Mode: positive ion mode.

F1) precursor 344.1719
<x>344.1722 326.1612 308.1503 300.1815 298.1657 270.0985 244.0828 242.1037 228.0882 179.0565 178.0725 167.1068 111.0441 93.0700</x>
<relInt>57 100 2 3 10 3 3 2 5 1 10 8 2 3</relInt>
<assignment>"C17H22N5O3+ (precursor)" "C17H20N5O2+ (loss of H2O)" "" "" "C16H20N5O+ (loss of CH2O2)" "" "" "" "C11H10N5O+" "" "C7H8N5O+" "C10H15O2+" "" ""</assignment>
Interpretation: Tentative composition C17H22N5O3+. Retention time: 3.6 min.

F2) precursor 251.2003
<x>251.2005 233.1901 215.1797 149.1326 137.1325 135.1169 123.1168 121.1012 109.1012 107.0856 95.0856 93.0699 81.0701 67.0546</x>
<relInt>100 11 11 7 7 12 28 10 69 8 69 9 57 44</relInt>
<assignment>"C16H27O2+ (precursor)" "C16H25O+ (loss of H2O)" "C16H23+ (loss of 2 H2O)" "C11H17+" "C10H17+" "C10H15+" "C9H15+" "C9H13+" "C8H13+" "C8H11+" "C7H11+" "C7H9+" "C6H9+" "C5H7+"</assignment>
Interpretation: Ion formula C16H27O2+; adduct and structure open. Class: Fatty Acyls. Retention time: 3.7 min.

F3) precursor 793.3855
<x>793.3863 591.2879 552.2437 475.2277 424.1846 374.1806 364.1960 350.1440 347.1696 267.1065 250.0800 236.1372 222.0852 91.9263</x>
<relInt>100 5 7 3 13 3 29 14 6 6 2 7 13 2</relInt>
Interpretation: Unassigned. Retention time: 3.4 min.

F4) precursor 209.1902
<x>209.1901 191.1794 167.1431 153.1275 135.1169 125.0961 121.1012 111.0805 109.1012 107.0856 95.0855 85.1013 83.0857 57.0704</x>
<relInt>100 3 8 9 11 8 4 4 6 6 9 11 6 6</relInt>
<assignment>"C14H25O+ (precursor)" "C14H23+ (loss of H2O)" "C11H19O+ (loss of C3H6)" "C10H17O+ (loss of C4H8)" "C10H15+ (loss of C4H10O)" "C8H13O+ (loss of C6H12)" "C9H13+ (loss of C5H12O)" "C7H11O+ (loss of C7H14)" "C8H13+" "C8H11+" "C7H11+" "C6H13+" "C6H11+" "C4H9+"</assignment>
Interpretation: Ion formula C14H25O+; adduct and structure open. Retention time: 4.6 min.

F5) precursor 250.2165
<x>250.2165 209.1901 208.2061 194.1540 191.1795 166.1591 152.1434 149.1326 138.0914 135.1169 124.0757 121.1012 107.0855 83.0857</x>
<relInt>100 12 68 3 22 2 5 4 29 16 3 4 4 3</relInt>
<assignment>"C16H28NO+ (precursor)" "C14H25O+ (loss of C2H3N)" "C14H26N+ (loss of C2H2O)" "C12H20NO+ (loss of C4H8)" "C14H23+ (loss of C2H5NO)" "" "C10H18N+ (loss of C6H10O)" "C11H17+" "C8H12NO+" "C10H15+" "C7H10NO+" "C9H13+" "C8H11+" "C6H11+"</assignment>
Interpretation: Ion formula C16H28NO+; adduct and structure open. Retention time: 4.6 min.

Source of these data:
Source: Methylobacter tundripaludum
Instrument: Q-Exactive
Preparation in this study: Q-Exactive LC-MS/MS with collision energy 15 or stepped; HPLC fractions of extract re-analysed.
Method: stepped collision energy
Study: Methylobacter Natural Product Discovery
Accession: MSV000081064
